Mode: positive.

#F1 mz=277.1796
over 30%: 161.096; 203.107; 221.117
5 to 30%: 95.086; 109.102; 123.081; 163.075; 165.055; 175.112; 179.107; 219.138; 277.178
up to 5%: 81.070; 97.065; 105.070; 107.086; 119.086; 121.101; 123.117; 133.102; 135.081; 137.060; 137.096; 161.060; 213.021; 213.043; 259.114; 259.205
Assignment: Ion formula C17H25O3+; adduct and structure open. RT 390 s.
Annotated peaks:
- 277.178: C17H25O3+ (precursor)
- 221.117: C13H17O3+ (C4H8 lost)
- 219.138: C14H19O2+ (C3H6O lost)
- 203.107: C13H15O2+ (C4H10O lost)
- 179.107: C11H15O2+ (C6H10O lost)
- 175.112: C12H15O+
- 165.055: C9H9O3+
- 163.075: C10H11O2+
- 161.096: C11H13O+
- 135.081: C9H11O+
- 109.102: C8H13+
- 95.086: C7H11+

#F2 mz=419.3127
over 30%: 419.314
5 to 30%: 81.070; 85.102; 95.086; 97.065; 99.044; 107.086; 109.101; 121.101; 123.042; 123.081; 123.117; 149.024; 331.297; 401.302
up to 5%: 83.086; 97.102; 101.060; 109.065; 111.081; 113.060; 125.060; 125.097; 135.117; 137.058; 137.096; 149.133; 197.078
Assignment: Likely formula C24H44O4 ([M+Na]+, ion C24H44NaO4+). RT 431 s.
Annotated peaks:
- 419.314: C24H44NaO4+ (precursor)
- 331.297: C21H40NaO+ (C3H4O3 lost)
- 149.133: C11H17+
- 137.058: C6H10NaO2+
- 125.060: C7H9O2+
- 113.060: C6H9O2+
- 111.081: C7H11O+
- 109.101: C8H13+
- 109.065: C7H9O+
- 107.086: C8H11+
- 101.060: C5H9O2+
- 99.044: C5H7O2+
- 97.102: C7H13+
- 97.065: C6H9O+
- 95.086: C7H11+
- 85.102: C6H13+
- 83.086: C6H11+
- 81.070: C6H9+

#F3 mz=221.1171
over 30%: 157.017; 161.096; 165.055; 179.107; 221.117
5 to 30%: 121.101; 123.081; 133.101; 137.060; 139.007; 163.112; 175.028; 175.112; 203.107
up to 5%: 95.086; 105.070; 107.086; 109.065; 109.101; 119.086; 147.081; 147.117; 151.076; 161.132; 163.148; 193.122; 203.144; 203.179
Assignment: Ion formula probably C13H17O3+. Possibly an in-source product of F1. RT 390 s.
Annotated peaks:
- 221.117: C13H17O3+ (precursor)
- 203.107: C13H15O2+ (H2O lost)
- 179.107: C11H15O2+ (C2H2O lost)
- 175.112: C12H15O+ (CH2O2 lost)
- 165.055: C9H9O3+ (C4H8 lost)
- 163.112: C11H15O+ (C2H2O2 lost)
- 161.096: C11H13O+ (C2H4O2 lost)
- 151.076: C9H11O2+ (C4H6O lost)
- 147.081: C10H11O+ (C3H6O2 lost)
- 137.060: C8H9O2+ (C5H8O lost)
- 133.101: C10H13+ (C3H4O3 lost)
- 119.086: C9H11+
- 109.101: C8H13+
- 109.065: C7H9O+
- 95.086: C7H11+

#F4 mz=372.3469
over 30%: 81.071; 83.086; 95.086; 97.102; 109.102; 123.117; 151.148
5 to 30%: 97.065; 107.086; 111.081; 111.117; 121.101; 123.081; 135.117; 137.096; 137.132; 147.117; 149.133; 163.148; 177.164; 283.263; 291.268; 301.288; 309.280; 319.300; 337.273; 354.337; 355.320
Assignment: Likely formula C22H42O3 ([M+NH4]+, ion C22H46NO3+). RT 392 s.
Annotated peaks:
- 354.337: C22H44NO2+ (H2O lost)
- 319.300: C22H39O+ (2 H2O + NH3 lost)
- 309.280: C20H37O2+ (C2H9NO lost)
- 283.263: C18H35O2+ (C4H11NO lost)
- 177.164: C13H21+
- 163.148: C12H19+
- 151.148: C11H19+
- 149.133: C11H17+
- 147.117: C11H15+
- 137.132: C10H17+
- 111.117: C8H15+
- 111.081: C7H11O+
- 109.102: C8H13+
- 107.086: C8H11+
- 97.102: C7H13+
- 97.065: C6H9O+
- 95.086: C7H11+
- 83.086: C6H11+
- 81.071: C6H9+

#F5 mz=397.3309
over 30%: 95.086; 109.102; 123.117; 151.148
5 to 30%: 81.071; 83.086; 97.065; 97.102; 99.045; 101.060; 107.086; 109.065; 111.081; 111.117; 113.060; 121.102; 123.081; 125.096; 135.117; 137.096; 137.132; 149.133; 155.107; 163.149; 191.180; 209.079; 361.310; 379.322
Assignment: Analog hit: FA 20:2 | [M+H]+ | delta +88.0524 | +C4H8O2. So [M+H]+ of C24H44O4. Treat the relationship as a lead only. RT 416 s.
Annotated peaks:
- 379.322: C24H43O3+ (H2O lost)
- 191.180: C14H23+
- 163.149: C12H19+
- 155.107: C9H15O2+
- 151.148: C11H19+
- 149.133: C11H17+
- 137.132: C10H17+
- 111.117: C8H15+
- 111.081: C7H11O+
- 109.102: C8H13+
- 109.065: C7H9O+
- 107.086: C8H11+
- 97.102: C7H13+
- 97.065: C6H9O+
- 95.086: C7H11+
- 83.086: C6H11+
- 81.071: C6H9+

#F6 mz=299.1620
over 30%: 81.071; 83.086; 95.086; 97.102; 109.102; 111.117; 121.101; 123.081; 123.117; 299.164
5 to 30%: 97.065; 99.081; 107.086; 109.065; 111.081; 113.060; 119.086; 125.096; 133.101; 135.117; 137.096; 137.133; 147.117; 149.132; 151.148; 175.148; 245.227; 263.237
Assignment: Ion formula C17H24NaO3+; adduct and structure open. This ion alone may not settle the call. RT 391 s.
Annotated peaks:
- 299.164: C17H24NaO3+ (precursor)
- 175.148: C13H19+
- 151.148: C11H19+
- 149.132: C11H17+
- 147.117: C11H15+
- 137.133: C10H17+
- 133.101: C10H13+
- 119.086: C9H11+
- 113.060: C6H9O2+
- 111.117: C8H15+
- 111.081: C7H11O+
- 109.102: C8H13+
- 109.065: C7H9O+
- 107.086: C8H11+
- 99.081: C6H11O+
- 97.102: C7H13+
- 97.065: C6H9O+
- 95.086: C7H11+
- 83.086: C6H11+
- 81.071: C6H9+

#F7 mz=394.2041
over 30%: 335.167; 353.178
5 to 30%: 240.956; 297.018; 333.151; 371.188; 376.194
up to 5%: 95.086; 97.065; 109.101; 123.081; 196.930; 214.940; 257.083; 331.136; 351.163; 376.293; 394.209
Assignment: Unassigned. RT 393 s.

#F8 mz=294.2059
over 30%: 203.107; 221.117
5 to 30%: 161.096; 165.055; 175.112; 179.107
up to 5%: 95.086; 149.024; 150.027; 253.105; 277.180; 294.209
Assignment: Ion formula C17H28NO3+; adduct and structure open. RT 390 s.
Annotated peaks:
- 294.209: C17H28NO3+ (precursor)
- 221.117: C13H17O3+ (C4H11N lost)
- 179.107: C11H15O2+
- 175.112: C12H15O+
- 165.055: C9H9O3+
- 161.096: C11H13O+

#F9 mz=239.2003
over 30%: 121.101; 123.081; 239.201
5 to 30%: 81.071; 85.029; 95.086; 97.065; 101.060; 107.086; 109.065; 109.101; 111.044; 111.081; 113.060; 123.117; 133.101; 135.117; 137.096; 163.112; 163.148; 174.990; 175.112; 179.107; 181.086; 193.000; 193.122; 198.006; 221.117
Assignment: Ion formula C15H27O2+; adduct and structure open. RT 405 s.
Annotated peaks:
- 239.201: C15H27O2+ (precursor)
- 163.148: C12H19+ (C3H8O2 lost)
- 113.060: C6H9O2+
- 111.081: C7H11O+
- 111.044: C6H7O2+
- 109.101: C8H13+
- 109.065: C7H9O+
- 107.086: C8H11+
- 101.060: C5H9O2+
- 97.065: C6H9O+
- 95.086: C7H11+
- 85.029: C4H5O2+
- 81.071: C6H9+

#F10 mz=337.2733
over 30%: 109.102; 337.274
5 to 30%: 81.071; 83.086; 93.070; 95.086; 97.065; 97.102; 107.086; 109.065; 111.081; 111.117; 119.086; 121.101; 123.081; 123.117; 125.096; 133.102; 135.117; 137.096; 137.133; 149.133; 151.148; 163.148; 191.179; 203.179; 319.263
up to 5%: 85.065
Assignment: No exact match. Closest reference: FA 20:3 ([M+H]+ 307.2632), shifted by +30.0106 (+CH2O). So [M+H]+ of C21H36O3. Treat the relationship as a lead only. RT 407 s.
Annotated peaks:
- 337.274: C21H37O3+ (precursor)
- 319.263: C21H35O2+ (H2O lost)
- 163.148: C12H19+
- 151.148: C11H19+
- 149.133: C11H17+
- 137.133: C10H17+
- 133.102: C10H13+
- 119.086: C9H11+
- 111.117: C8H15+
- 111.081: C7H11O+
- 109.102: C8H13+
- 109.065: C7H9O+
- 107.086: C8H11+
- 97.102: C7H13+
- 97.065: C6H9O+
- 95.086: C7H11+
- 93.070: C7H9+
- 85.065: C5H9O+
- 83.086: C6H11+
- 81.071: C6H9+

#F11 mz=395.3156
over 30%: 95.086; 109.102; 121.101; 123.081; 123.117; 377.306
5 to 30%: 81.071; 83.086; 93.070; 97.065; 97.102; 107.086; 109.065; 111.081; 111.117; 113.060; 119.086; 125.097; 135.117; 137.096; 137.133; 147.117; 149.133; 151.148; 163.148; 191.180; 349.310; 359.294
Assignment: Ion formula C24H43O4+; adduct and structure open. RT 410 s.
Annotated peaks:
- 377.306: C24H41O3+ (H2O lost)
- 359.294: C24H39O2+ (2 H2O lost)
- 349.310: C23H41O2+ (CH2O2 lost)
- 191.180: C14H23+
- 163.148: C12H19+
- 151.148: C11H19+
- 149.133: C11H17+
- 147.117: C11H15+
- 137.133: C10H17+
- 119.086: C9H11+
- 113.060: C6H9O2+
- 111.117: C8H15+
- 111.081: C7H11O+
- 109.102: C8H13+
- 109.065: C7H9O+
- 107.086: C8H11+
- 97.102: C7H13+
- 97.065: C6H9O+
- 95.086: C7H11+
- 93.070: C7H9+
- 83.086: C6H11+
- 81.071: C6H9+

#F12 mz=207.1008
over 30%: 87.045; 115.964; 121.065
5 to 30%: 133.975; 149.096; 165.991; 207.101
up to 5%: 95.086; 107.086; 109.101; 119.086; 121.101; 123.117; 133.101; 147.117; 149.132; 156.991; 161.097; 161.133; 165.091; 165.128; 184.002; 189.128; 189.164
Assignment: Ion formula C12H15O3+; adduct and structure open. RT 430 s.
Annotated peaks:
- 207.101: C12H15O3+ (precursor)
- 149.096: C10H13O+ (C2H2O2 lost)
- 133.101: C10H13+ (C2H2O3 lost)
- 121.065: C8H9O+ (C4H6O2 lost)
- 87.045: C4H7O2+

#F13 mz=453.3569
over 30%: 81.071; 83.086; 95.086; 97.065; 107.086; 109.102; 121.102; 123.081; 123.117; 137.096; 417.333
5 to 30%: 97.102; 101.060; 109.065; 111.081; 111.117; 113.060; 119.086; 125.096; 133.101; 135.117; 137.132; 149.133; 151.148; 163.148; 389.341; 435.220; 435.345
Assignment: Ion formula C27H49O5+; adduct and structure open. RT 426 s.
Annotated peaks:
- 163.148: C12H19+
- 151.148: C11H19+
- 149.133: C11H17+
- 137.132: C10H17+
- 133.101: C10H13+
- 119.086: C9H11+
- 113.060: C6H9O2+
- 111.117: C8H15+
- 111.081: C7H11O+
- 109.102: C8H13+
- 109.065: C7H9O+
- 107.086: C8H11+
- 101.060: C5H9O2+
- 97.102: C7H13+
- 97.065: C6H9O+
- 95.086: C7H11+
- 83.086: C6H11+
- 81.071: C6H9+

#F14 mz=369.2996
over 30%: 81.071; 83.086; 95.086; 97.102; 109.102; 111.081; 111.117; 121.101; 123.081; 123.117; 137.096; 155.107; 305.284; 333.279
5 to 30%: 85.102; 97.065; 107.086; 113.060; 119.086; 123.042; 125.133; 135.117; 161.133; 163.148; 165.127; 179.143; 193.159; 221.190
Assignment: Ion formula C22H41O4+; adduct and structure open. RT 414 s.
Annotated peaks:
- 333.279: C22H37O2+ (2 H2O lost)
- 305.284: C21H37O+ (CH2O2 + H2O lost)
- 221.190: C15H25O+
- 193.159: C13H21O+
- 179.143: C12H19O+
- 165.127: C11H17O+
- 163.148: C12H19+
- 161.133: C12H17+
- 155.107: C9H15O2+
- 125.133: C9H17+
- 119.086: C9H11+
- 113.060: C6H9O2+
- 111.117: C8H15+
- 111.081: C7H11O+
- 109.102: C8H13+
- 107.086: C8H11+
- 97.102: C7H13+
- 97.065: C6H9O+
- 95.086: C7H11+
- 85.102: C6H13+
- 83.086: C6H11+
- 81.071: C6H9+

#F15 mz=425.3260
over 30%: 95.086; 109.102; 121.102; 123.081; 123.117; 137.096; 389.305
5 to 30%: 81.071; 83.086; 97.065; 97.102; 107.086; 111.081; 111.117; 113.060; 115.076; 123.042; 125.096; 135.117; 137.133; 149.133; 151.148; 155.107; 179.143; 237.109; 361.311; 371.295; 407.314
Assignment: Likely formula C25H44O5 ([M+H]+, ion C25H45O5+). RT 411 s.
Annotated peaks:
- 371.295: C25H39O2+ (3 H2O lost)
- 361.311: C24H41O2+ (CH2O2 + H2O lost)
- 179.143: C12H19O+
- 155.107: C9H15O2+
- 151.148: C11H19+
- 149.133: C11H17+
- 137.133: C10H17+
- 115.076: C6H11O2+
- 113.060: C6H9O2+
- 111.117: C8H15+
- 111.081: C7H11O+
- 109.102: C8H13+
- 107.086: C8H11+
- 97.102: C7H13+
- 97.065: C6H9O+
- 95.086: C7H11+
- 83.086: C6H11+
- 81.071: C6H9+

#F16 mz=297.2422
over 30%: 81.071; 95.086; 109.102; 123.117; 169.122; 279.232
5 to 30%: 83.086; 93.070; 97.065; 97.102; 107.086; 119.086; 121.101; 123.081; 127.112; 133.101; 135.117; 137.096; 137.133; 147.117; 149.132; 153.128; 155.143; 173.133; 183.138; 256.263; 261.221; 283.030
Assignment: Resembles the [M+H-H2O]+ spectrum of FA 18:2 (m/z 263.2369); the precursor differs by +H2O2. That gives C18H33O3+. The formula is firmer than the structure. RT 407 s.
Annotated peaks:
- 279.232: C18H31O2+ (H2O lost)
- 183.138: C11H19O2+
- 169.122: C10H17O2+
- 149.132: C11H17+
- 147.117: C11H15+
- 137.133: C10H17+
- 133.101: C10H13+
- 127.112: C8H15O+
- 119.086: C9H11+
- 109.102: C8H13+
- 107.086: C8H11+
- 97.102: C7H13+
- 97.065: C6H9O+
- 95.086: C7H11+
- 93.070: C7H9+
- 83.086: C6H11+
- 81.071: C6H9+

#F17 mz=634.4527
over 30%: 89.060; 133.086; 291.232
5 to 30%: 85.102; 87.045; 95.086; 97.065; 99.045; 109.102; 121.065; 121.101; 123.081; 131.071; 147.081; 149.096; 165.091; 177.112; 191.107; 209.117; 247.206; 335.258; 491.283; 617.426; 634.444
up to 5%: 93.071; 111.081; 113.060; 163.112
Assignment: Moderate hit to Nonoxynol-9, CCCCCCCCCc1ccc(OCCOCCOCCOCCOCCOCCOCCOCCOCCO)cc1; C33H60O10 as [M+NH4]+. The formula is firmer than the structure. RT 401 s.
Annotated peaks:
- 617.426: C33H61O10+ (NH3 lost)
- 335.258: C21H35O3+
- 291.232: C19H31O2+
- 247.206: C17H27O+
- 191.107: C12H15O2+
- 177.112: C8H17O4+
- 165.091: C10H13O2+
- 163.112: C11H15O+
- 149.096: C10H13O+
- 147.081: C10H11O+
- 133.086: C6H13O3+
- 131.071: C6H11O3+
- 121.065: C8H9O+
- 93.071: C7H9+
- 89.060: C4H9O2+
- 87.045: C4H7O2+
- 85.102: C6H13+

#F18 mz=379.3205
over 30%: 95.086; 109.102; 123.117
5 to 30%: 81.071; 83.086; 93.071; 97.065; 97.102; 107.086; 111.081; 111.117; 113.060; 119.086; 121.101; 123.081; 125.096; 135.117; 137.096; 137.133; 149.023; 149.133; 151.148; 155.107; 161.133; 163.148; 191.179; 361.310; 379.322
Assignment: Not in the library, but it fragments like FA 20:2 offset by +70.0419 = +C4H6O. Formula C24H42O3, [M+H]+. Treat the relationship as a lead only. RT 415 s.
Annotated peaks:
- 379.322: C24H43O3+ (precursor)
- 361.310: C24H41O2+ (H2O lost)
- 163.148: C12H19+
- 161.133: C12H17+
- 155.107: C9H15O2+
- 151.148: C11H19+
- 149.133: C11H17+
- 137.133: C10H17+
- 119.086: C9H11+
- 111.117: C8H15+
- 111.081: C7H11O+
- 109.102: C8H13+
- 107.086: C8H11+
- 97.102: C7H13+
- 97.065: C6H9O+
- 95.086: C7H11+
- 93.071: C7H9+
- 83.086: C6H11+
- 81.071: C6H9+

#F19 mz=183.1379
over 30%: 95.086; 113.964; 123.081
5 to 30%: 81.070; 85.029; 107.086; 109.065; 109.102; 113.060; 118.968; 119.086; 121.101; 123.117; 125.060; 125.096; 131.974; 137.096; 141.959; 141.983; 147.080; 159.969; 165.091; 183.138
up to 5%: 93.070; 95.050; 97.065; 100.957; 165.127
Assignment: Ion formula C11H19O2+; adduct and structure open. RT 409 s.
Annotated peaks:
- 183.138: C11H19O2+ (precursor)
- 125.060: C7H9O2+ (C4H10 lost)
- 119.086: C9H11+ (C2H8O2 lost)
- 113.060: C6H9O2+ (C5H10 lost)
- 109.102: C8H13+ (C3H6O2 lost)
- 109.065: C7H9O+ (C4H10O lost)
- 107.086: C8H11+ (C3H8O2 lost)
- 97.065: C6H9O+ (C5H10O lost)
- 95.086: C7H11+ (C4H8O2 lost)
- 95.050: C6H7O+ (C5H12O lost)
- 85.029: C4H5O2+ (C7H14 lost)
- 81.070: C6H9+

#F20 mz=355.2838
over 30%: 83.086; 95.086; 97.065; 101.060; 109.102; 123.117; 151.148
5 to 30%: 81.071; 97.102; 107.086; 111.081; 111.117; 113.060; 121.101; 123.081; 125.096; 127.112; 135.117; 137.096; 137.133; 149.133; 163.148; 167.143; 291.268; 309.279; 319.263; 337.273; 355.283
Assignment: Likely formula C21H38O4 ([M+H]+, ion C21H39O4+). RT 395 s.
Annotated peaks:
- 355.283: C21H39O4+ (precursor)
- 337.273: C21H37O3+ (H2O lost)
- 319.263: C21H35O2+ (2 H2O lost)
- 309.279: C20H37O2+ (CH2O2 lost)
- 291.268: C20H35O+ (CH2O2 + H2O lost)
- 167.143: C11H19O+
- 163.148: C12H19+
- 151.148: C11H19+
- 149.133: C11H17+
- 137.133: C10H17+
- 127.112: C8H15O+
- 113.060: C6H9O2+
- 111.117: C8H15+
- 111.081: C7H11O+
- 109.102: C8H13+
- 107.086: C8H11+
- 101.060: C5H9O2+
- 97.102: C7H13+
- 97.065: C6H9O+
- 95.086: C7H11+
- 83.086: C6H11+
- 81.071: C6H9+

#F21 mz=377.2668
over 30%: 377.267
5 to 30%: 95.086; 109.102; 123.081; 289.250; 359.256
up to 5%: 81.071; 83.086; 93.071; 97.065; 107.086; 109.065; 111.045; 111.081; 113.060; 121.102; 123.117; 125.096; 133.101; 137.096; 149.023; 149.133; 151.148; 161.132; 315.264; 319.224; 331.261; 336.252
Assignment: Likely formula C21H38O4 ([M+Na]+, ion C21H38NaO4+). RT 390 s.
Annotated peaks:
- 377.267: C21H38NaO4+ (precursor)
- 359.256: C21H36NaO3+ (H2O lost)
- 331.261: C20H36NaO2+ (CH2O2 lost)
- 319.224: C18H32NaO3+ (C3H6O lost)
- 289.250: C18H34NaO+ (C3H4O3 lost)
- 161.132: C12H17+
- 151.148: C11H19+
- 149.133: C11H17+
- 133.101: C10H13+
- 113.060: C6H9O2+
- 111.081: C7H11O+
- 111.045: C6H7O2+
- 109.102: C8H13+
- 109.065: C7H9O+
- 107.086: C8H11+
- 97.065: C6H9O+
- 95.086: C7H11+
- 93.071: C7H9+
- 83.086: C6H11+
- 81.071: C6H9+

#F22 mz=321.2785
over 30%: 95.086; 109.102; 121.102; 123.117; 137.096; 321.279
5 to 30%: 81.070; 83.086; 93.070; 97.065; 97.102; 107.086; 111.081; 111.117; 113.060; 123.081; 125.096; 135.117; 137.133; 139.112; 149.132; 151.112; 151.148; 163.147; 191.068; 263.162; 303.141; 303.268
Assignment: Ion formula C21H37O2+; adduct and structure open. RT 428 s.
Annotated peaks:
- 321.279: C21H37O2+ (precursor)
- 303.268: C21H35O+ (H2O lost)
- 151.148: C11H19+
- 151.112: C10H15O+
- 149.132: C11H17+
- 139.112: C9H15O+
- 137.133: C10H17+
- 113.060: C6H9O2+
- 111.117: C8H15+
- 111.081: C7H11O+
- 109.102: C8H13+
- 107.086: C8H11+
- 97.102: C7H13+
- 97.065: C6H9O+
- 95.086: C7H11+
- 93.070: C7H9+
- 83.086: C6H11+
- 81.070: C6H9+

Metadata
Instrument: Q Exactive
This injection: method: C18 reverse phase, ESI positive, Q Exactive, microflow; run type: blank
Title: 09182020 Mouse diet study microflow
Accession: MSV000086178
